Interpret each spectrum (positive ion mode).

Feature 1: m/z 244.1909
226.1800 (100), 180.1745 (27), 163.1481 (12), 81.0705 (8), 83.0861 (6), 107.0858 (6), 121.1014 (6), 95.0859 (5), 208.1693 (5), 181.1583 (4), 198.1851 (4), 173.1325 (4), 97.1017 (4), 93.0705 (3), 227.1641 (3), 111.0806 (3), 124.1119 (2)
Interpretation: C13H26NO3+; most likely C13H25NO3 as [M+H]+. No structure assigned. Likely class: Fatty Acyls. Retention time: 5.3 min.
Structure candidates for C13H25NO3 [M+H]+, most likely first: 13-amino-13-oxotridecanoic acid, NC(=O)CCCCCCCCCCCC(=O)O (in silico): 21%; something else: 79%
Peak assignments: 81.0705 C6H9+ (C7H17NO3 lost); 83.0861 C6H11+ (C7H15NO3 lost); 95.0859 C7H11+ (C6H15NO3 lost); 107.0858 C8H11+ (C5H15NO3 lost); 121.1014 C9H13+ (C4H13NO3 lost); 163.1481 C12H19+ (CH7NO3 lost); 173.1325 C13H17+ (H9NO3 lost); 180.1745 C12H22N+ (CH2O2 + H2O lost); 181.1583 C12H21O+ (CH5NO2 lost); 198.1851 C12H24NO+ (CH2O2 lost); 208.1693 C13H22NO+ (2 H2O lost); 226.1800 C13H24NO2+ (H2O lost)

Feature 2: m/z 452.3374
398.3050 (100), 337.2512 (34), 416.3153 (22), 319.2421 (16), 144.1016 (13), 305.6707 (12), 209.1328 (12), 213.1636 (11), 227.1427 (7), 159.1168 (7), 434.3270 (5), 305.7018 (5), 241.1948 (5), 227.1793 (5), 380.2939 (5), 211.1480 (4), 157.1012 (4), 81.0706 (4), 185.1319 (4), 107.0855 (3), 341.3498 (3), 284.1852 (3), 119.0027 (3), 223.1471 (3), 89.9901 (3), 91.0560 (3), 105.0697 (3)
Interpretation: C26H46NO5+; most likely C26H45NO5 as [M+H]+. No structure assigned. Likely class: Steroids and steroid derivatives. Retention time: 5.3 min.
Peak assignments: 144.1016 C7H14NO2+; 159.1168 C12H15+; 209.1328 C16H17+; 211.1480 C16H19+; 213.1636 C16H21+; 227.1427 C16H19O+; 227.1793 C17H23+; 241.1948 C18H25+; 319.2421 C24H31+ (C2H15NO5 lost); 380.2939 C26H38NO+ (H8O4 lost); 398.3050 C26H40NO2+ (3 H2O lost); 416.3153 C26H42NO3+ (2 H2O lost); 434.3270 C26H44NO4+ (H2O lost)

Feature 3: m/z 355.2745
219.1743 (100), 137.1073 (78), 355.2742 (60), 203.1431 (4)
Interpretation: Ion formula C23H35N2O+; adduct and structure open. Retention time: 5.4 min.
Structure candidates for C23H34N2O [M+H]+, most likely first: CN(CCc1ccccn1)Cc1cc(C(C)(C)C)c(O)c(C(C)(C)C)c1: 12%; something else: 88%
Peak assignments: 137.1073 C8H13N2+; 219.1743 C15H23O+ (C8H12N2 lost); 355.2742 C23H35N2O+ precursor

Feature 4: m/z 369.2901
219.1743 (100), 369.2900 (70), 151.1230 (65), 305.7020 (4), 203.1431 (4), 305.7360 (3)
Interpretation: Ion formula C24H37N2O+; adduct and structure open. Retention time: 5.5 min.
Peak assignments: 151.1230 C9H15N2+; 203.1431 C14H19O+ (C10H18N2 lost); 219.1743 C15H23O+ (C9H14N2 lost); 369.2900 C24H37N2O+ precursor

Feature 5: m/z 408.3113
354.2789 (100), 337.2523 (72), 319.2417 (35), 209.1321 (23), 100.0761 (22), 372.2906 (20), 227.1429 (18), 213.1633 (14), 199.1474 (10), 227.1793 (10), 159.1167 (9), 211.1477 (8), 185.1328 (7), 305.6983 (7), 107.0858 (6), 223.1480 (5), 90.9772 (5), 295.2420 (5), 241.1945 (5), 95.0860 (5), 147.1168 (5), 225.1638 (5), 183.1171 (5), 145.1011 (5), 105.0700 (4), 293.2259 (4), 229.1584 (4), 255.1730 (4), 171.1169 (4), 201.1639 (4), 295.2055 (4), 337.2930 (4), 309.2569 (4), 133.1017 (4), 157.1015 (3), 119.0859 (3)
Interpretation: Level 3: related to the [M+H]+ ion of a known compound, CC(CCC(=O)OCCN)C1CCC2C3C(O)CC4CC(O)CCC4(C)C3CC(O)C12C, with -C2H4O (-44.0262 Da). Formula C24H41NO4, [M+H]+. The formula is firmer than the structure. Retention time: 5.5 min.
Peak assignments: 95.0860 C7H11+; 100.0761 C5H10NO+; 105.0700 C8H9+; 107.0858 C8H11+; 119.0859 C9H11+; 133.1017 C10H13+; 147.1168 C11H15+; 157.1015 C12H13+; 159.1167 C12H15+; 171.1169 C13H15+; 183.1171 C14H15+; 185.1328 C14H17+; 199.1474 C15H19+; 201.1639 C15H21+; 209.1321 C16H17+ (C8H25NO4 lost); 211.1477 C16H19+ (C8H23NO4 lost); 213.1633 C16H21+ (C8H21NO4 lost); 223.1480 C17H19+ (C7H23NO4 lost); 293.2259 C22H29+ (C2H13NO4 lost); 295.2420 C22H31+ (C2H11NO4 lost); 319.2417 C24H31+ (H11NO4 lost); 337.2523 C24H33O+ (H9NO3 lost); 354.2789 C24H36NO+ (3 H2O lost); 372.2906 C24H38NO2+ (2 H2O lost)

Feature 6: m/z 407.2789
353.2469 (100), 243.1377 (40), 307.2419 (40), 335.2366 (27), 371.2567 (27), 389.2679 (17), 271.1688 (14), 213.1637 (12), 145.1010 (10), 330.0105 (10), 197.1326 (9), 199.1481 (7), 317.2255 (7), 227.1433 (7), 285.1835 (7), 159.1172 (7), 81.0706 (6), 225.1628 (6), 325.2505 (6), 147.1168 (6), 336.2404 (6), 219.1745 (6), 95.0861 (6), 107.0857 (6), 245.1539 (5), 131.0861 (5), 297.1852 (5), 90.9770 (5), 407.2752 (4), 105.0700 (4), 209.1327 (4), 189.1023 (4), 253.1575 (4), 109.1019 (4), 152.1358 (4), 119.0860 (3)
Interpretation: 3-alpha-7-beta-12-keto, C24H38O5, [M+H]+, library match (level 2). SMILES OC1CCC2(C)C(C1)CC(O)C1C2CC(=O)C2(C)C(C(C)CCC(=O)O)CCC12. Belongs to Lipids and lipid-like molecules > Steroids and steroid derivatives. Retention time: 5.6 min.
Peak assignments: 81.0706 C6H9+; 95.0861 C7H11+; 105.0700 C8H9+; 107.0857 C8H11+; 109.1019 C8H13+; 119.0860 C9H11+; 131.0861 C10H11+; 145.1010 C11H13+; 147.1168 C11H15+; 159.1172 C12H15+; 197.1326 C15H17+; 199.1481 C15H19+; 213.1637 C16H21+ (C8H18O5 lost); 245.1539 C16H21O2+ (C8H18O3 lost); 307.2419 C23H31+ (CH8O5 lost); 317.2255 C24H29+ (H10O5 lost); 335.2366 C24H31O+ (H8O4 lost); 353.2469 C24H33O2+ (3 H2O lost); 389.2679 C24H37O4+ (H2O lost); 407.2752 C24H39O5+ precursor

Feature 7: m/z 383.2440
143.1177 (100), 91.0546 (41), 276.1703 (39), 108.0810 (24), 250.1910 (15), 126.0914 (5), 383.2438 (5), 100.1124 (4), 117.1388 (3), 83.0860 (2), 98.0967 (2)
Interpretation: Ion formula C22H31N4O2+; adduct and structure open. Likely class: Benzene and substituted derivatives. Retention time: 5.7 min.
Peak assignments: 91.0546 C7H7+; 108.0810 C7H10N+; 126.0914 C7H12NO+; 143.1177 C7H15N2O+; 250.1910 C14H24N3O+ (C8H7NO lost); 276.1703 C15H22N3O2+ (C7H9N lost); 383.2438 C22H31N4O2+ precursor

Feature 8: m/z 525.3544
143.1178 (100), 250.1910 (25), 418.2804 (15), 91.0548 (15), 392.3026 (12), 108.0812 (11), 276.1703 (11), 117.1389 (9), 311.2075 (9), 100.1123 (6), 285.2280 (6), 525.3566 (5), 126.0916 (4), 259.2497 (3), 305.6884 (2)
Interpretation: C29H45N6O3+; most likely C29H44N6O3 as [M+H]+. No structure assigned. Likely class: Benzene and substituted derivatives. Retention time: 5.8 min.
Structure candidates for C29H44N6O3 [M+H]+, most likely first: O=C(NCCCCCCNC(=O)NCc1ccccc1)NCCCCCCNC(=O)NCc1ccccc1 (in silico): 19%; something else: 81%
Peak assignments: 91.0548 C7H7+; 100.1123 C6H14N+; 108.0812 C7H10N+; 117.1389 C6H17N2+; 143.1178 C7H15N2O+; 250.1910 C14H24N3O+; 276.1703 C15H22N3O2+; 285.2280 C14H29N4O2+; 311.2075 C15H27N4O3+; 392.3026 C21H38N5O2+ (C8H7NO lost); 418.2804 C22H36N5O3+ (C7H9N lost); 525.3566 C29H45N6O3+ precursor

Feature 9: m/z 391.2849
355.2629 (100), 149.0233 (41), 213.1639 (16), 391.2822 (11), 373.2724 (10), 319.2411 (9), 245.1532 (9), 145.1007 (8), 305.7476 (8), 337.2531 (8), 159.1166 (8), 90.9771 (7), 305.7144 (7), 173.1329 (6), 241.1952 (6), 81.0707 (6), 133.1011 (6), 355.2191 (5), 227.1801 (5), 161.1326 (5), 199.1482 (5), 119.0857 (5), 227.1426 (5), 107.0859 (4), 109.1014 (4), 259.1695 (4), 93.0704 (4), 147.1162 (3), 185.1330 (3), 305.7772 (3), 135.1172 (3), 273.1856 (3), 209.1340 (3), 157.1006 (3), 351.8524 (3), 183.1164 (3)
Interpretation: Ion formula C24H39O4+; adduct and structure open. Likely class: Steroids and steroid derivatives. Retention time: 6.0 min.
Peak assignments: 81.0707 C6H9+; 107.0859 C8H11+; 119.0857 C9H11+; 133.1011 C10H13+; 145.1007 C11H13+; 149.0233 C8H5O3+; 159.1166 C12H15+; 161.1326 C12H17+; 173.1329 C13H17+; 199.1482 C15H19+ (C9H20O4 lost); 213.1639 C16H21+ (C8H18O4 lost); 227.1801 C17H23+ (C7H16O4 lost); 241.1952 C18H25+ (C6H14O4 lost); 245.1532 C16H21O2+ (C8H18O2 lost); 319.2411 C24H31+ (H8O4 lost); 337.2531 C24H33O+ (3 H2O lost); 355.2629 C24H35O2+ (2 H2O lost); 373.2724 C24H37O3+ (H2O lost); 391.2822 C24H39O4+ precursor

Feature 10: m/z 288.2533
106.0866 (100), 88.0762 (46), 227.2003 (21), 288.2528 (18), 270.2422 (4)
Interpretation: [M+H]+ of C16H33NO3: Lauryl diethanolamide, CCCCCCCCCCCC(=O)N(CCO)CCO, or an isomer much like it. Likely class: Fatty Acyls. Retention time: 6.4 min.
Structure candidates for C16H33NO3 [M+H]+, most likely first: Lauryl diethanolamide, CCCCCCCCCCCC(=O)N(CCO)CCO: 16%; something else: 84%
Peak assignments: 88.0762 C4H10NO+; 106.0866 C4H12NO2+ (C12H22O lost); 227.2003 C14H27O2+ (C2H7NO lost); 288.2528 C16H34NO3+ precursor

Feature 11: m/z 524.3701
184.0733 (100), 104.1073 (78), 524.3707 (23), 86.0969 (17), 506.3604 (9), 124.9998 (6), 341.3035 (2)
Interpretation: LPC 18:0, C26H54NO7P, [M+H]+; lysophosphatidylcholine by its class-specific fragments. Retention time: 6.8 min.
Peak assignments: 86.0969 C5H12N+; 104.1073 C5H14NO+; 124.9998 C2H6O4P+; 184.0733 C5H15NO4P+; 506.3604 C26H53NO6P+ (H2O lost); 524.3707 C26H55NO7P+ precursor

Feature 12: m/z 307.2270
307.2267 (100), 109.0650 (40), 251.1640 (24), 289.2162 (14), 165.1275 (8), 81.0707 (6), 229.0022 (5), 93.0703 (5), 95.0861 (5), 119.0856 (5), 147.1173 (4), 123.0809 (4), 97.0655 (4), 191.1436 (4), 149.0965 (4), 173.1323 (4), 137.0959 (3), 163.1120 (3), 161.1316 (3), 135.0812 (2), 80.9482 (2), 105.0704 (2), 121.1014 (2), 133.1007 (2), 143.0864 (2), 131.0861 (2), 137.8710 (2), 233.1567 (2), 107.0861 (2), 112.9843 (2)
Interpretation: Ion formula C19H31O3+; adduct and structure open. Retention time: 7.0 min.
Peak assignments: 81.0707 C6H9+; 93.0703 C7H9+; 95.0861 C7H11+; 97.0655 C6H9O+; 105.0704 C8H9+; 107.0861 C8H11+; 109.0650 C7H9O+ (C12H22O2 lost); 119.0856 C9H11+ (C10H20O3 lost); 121.1014 C9H13+ (C10H18O3 lost); 123.0809 C8H11O+ (C11H20O2 lost); 131.0861 C10H11+ (C9H20O3 lost); 133.1007 C10H13+ (C9H18O3 lost); 135.0812 C9H11O+ (C10H20O2 lost); 137.0959 C9H13O+ (C10H18O2 lost); 143.0864 C11H11+ (C8H20O3 lost); 147.1173 C11H15+ (C8H16O3 lost); 149.0965 C10H13O+ (C9H18O2 lost); 161.1316 C12H17+ (C7H14O3 lost); 163.1120 C11H15O+ (C8H16O2 lost); 165.1275 C11H17O+ (C8H14O2 lost); 173.1323 C13H17+ (C6H14O3 lost); 191.1436 C13H19O+ (C6H12O2 lost); 251.1640 C15H23O3+ (C4H8 lost); 289.2162 C19H29O2+ (H2O lost); 307.2267 C19H31O3+ precursor

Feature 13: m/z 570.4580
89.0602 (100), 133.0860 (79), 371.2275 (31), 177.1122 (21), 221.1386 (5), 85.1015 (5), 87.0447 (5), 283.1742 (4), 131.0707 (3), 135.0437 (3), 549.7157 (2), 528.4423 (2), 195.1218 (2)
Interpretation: C29H64NO9+; most likely C29H60O9 as [M+NH4]+. No structure assigned. Likely class: Organooxygen compounds. Retention time: 7.0 min.
Structure candidates for C29H60O9 [M+NH4]+, most likely first: CCCCCCCCCCCC(C)OCCOCCOCCOCCOCCOCCOCCOCCO: 26%; CCCCCCCCCCCCCOCCOCCOCCOCCOCCOCCOCCOCCO: 14%; CCCCCCCCCCC(CC)OCCOCCOCCOCCOCCOCCOCCOCCO (in silico): 4%; CCCCCCC(CCCCCC)OCCOCCOCCOCCOCCOCCOCCOCCO (in silico): 3%; something else: 53%
Peak assignments: 85.1015 C6H13+; 87.0447 C4H7O2+; 89.0602 C4H9O2+; 133.0860 C6H13O3+; 177.1122 C8H17O4+; 221.1386 C10H21O5+; 283.1742 C12H27O7+; 371.2275 C16H35O9+ (C13H29N lost)

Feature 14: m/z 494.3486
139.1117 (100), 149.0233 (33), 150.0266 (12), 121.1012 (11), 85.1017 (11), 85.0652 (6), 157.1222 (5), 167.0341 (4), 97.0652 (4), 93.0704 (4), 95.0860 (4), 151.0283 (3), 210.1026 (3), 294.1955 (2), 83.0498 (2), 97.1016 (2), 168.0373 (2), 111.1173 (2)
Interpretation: Ion formula C28H48NO6+; adduct and structure open. Retention time: 7.1 min.
Peak assignments: 85.0652 C5H9O+; 85.1017 C6H13+; 121.1012 C9H13+; 139.1117 C9H15O+; 149.0233 C8H5O3+; 157.1222 C9H17O2+; 167.0341 C8H7O4+

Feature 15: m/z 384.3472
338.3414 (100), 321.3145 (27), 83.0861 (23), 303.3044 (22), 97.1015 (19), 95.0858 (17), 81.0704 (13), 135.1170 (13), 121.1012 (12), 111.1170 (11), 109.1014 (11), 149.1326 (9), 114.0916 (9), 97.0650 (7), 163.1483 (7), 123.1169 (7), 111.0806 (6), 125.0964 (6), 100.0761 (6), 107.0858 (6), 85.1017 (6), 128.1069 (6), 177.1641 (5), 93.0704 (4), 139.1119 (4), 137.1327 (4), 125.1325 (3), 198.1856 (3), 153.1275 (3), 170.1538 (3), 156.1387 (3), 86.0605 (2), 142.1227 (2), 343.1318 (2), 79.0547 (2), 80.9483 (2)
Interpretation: C23H46NO3+; most likely C23H45NO3 as [M+H]+. No structure assigned. Retention time: 7.4 min.
Structure candidates for C23H45NO3 [M+H]+, most likely first: 23-amino-23-oxotricosanoic acid, NC(=O)CCCCCCCCCCCCCCCCCCCCCC(=O)O: 14%; something else: 86%
Peak assignments: 81.0704 C6H9+; 83.0861 C6H11+; 85.1017 C6H13+; 95.0858 C7H11+; 97.0650 C6H9O+; 97.1015 C7H13+; 100.0761 C5H10NO+; 107.0858 C8H11+; 109.1014 C8H13+; 111.0806 C7H11O+; 111.1170 C8H15+; 114.0916 C6H12NO+; 121.1012 C9H13+; 123.1169 C9H15+; 125.0964 C8H13O+; 128.1069 C7H14NO+; 135.1170 C10H15+; 149.1326 C11H17+; 163.1483 C12H19+; 177.1641 C13H21+; 303.3044 C22H39+ (CH7NO3 lost); 321.3145 C22H41O+ (CH5NO2 lost); 338.3414 C22H44NO+ (CH2O2 lost)

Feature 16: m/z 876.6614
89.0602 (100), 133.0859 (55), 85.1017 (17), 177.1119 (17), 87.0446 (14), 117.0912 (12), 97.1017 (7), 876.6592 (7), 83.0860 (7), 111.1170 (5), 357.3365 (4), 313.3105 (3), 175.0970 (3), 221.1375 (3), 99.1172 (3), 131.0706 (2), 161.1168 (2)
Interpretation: C44H94NO15+; most likely C44H90O15 as [M+NH4]+. No structure assigned. Likely class: Organooxygen compounds. Retention time: 7.6 min.
Structure candidates for C44H90O15 [M+NH4]+, most likely first: CCCCCCCCCCCCCCCCOCCOCCOCCOCCOCCOCCOCCOCCOCCOCCOCCOCCOCCOCCO: 43%; something else: 57%
Peak assignments: 83.0860 C6H11+; 85.1017 C6H13+; 87.0446 C4H7O2+; 89.0602 C4H9O2+; 97.1017 C7H13+; 111.1170 C8H15+; 117.0912 C6H13O2+; 133.0859 C6H13O3+; 177.1119 C8H17O4+; 876.6592 C44H94NO15+ precursor

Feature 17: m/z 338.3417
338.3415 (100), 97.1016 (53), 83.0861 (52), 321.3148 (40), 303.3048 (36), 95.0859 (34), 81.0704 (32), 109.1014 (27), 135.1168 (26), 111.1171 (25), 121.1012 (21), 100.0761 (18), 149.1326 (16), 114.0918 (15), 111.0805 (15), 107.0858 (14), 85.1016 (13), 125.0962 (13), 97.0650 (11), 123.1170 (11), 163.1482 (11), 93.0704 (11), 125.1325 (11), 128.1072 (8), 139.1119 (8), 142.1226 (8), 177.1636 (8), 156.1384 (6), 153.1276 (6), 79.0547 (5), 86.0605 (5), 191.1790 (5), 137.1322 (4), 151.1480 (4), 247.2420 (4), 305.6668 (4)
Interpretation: C22H44NO+; most likely C22H43NO as [M+H]+. No structure assigned. Likely class: Fatty Acyls. Retention time: 8.0 min.
Peak assignments: 79.0547 C6H7+; 81.0704 C6H9+; 83.0861 C6H11+; 85.1016 C6H13+; 86.0605 C4H8NO+; 93.0704 C7H9+; 95.0859 C7H11+; 97.0650 C6H9O+; 97.1016 C7H13+; 100.0761 C5H10NO+; 107.0858 C8H11+; 109.1014 C8H13+; 111.0805 C7H11O+; 111.1171 C8H15+; 114.0918 C6H12NO+; 121.1012 C9H13+; 123.1170 C9H15+; 125.0962 C8H13O+; 125.1325 C9H17+; 128.1072 C7H14NO+; 135.1168 C10H15+; 137.1322 C10H17+; 139.1119 C9H15O+ (C13H29N lost); 142.1226 C8H16NO+ (C14H28 lost); 149.1326 C11H17+ (C11H27NO lost); 151.1480 C11H19+ (C11H25NO lost); 153.1276 C10H17O+ (C12H27N lost); 156.1384 C9H18NO+ (C13H26 lost); 163.1482 C12H19+ (C10H25NO lost); 177.1636 C13H21+ (C9H23NO lost); 303.3048 C22H39+ (H2O + NH3 lost); 321.3148 C22H41O+ (NH3 lost); 338.3415 C22H44NO+ precursor

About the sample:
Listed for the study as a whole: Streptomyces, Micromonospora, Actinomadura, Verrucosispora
Mass spectrometer: Q Exactive
Run details: medium: medium A1; strain: PTE-077; extract: ethyl acetate; material: bacterial culture crude extract; time: 7 days; method: Q Exactive, C18, positive mode
Title: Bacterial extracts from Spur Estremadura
